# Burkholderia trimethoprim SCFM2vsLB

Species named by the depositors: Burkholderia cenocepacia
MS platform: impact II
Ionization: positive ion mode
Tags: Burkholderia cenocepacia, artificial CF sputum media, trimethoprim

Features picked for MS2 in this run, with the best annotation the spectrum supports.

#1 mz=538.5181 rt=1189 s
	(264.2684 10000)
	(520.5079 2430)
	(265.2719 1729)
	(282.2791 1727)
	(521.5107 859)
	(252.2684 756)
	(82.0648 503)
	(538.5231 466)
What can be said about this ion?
Level 3: Cer 18:1;O2/16:0 | C34H67NO3 | [M+H]+.

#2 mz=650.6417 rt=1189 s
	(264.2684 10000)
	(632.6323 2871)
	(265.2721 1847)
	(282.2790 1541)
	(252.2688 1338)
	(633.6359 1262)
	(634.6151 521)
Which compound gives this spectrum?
[M+H]+ of Cer 18:1;O2/24:0, C42H83NO3 (rule-based lipid annotation).

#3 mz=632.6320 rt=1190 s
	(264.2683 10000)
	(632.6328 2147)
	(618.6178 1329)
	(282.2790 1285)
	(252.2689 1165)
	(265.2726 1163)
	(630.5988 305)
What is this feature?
Ion formula C42H82NO2+; adduct and structure open. Class: Sphingolipids.

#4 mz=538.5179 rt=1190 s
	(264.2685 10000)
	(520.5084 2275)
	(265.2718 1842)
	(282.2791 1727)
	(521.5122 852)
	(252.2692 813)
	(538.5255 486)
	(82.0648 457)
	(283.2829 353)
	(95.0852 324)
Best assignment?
Head-group and chain ions give ceramide: Cer 18:1;O2/16:0, C34H67NO3, [M+H]+.

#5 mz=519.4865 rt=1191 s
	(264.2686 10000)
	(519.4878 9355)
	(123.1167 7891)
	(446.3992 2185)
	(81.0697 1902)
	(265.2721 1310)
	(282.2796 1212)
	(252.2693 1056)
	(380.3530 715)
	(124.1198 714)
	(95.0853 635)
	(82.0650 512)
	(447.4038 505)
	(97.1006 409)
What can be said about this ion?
Tentative composition C33H63N2O2+.
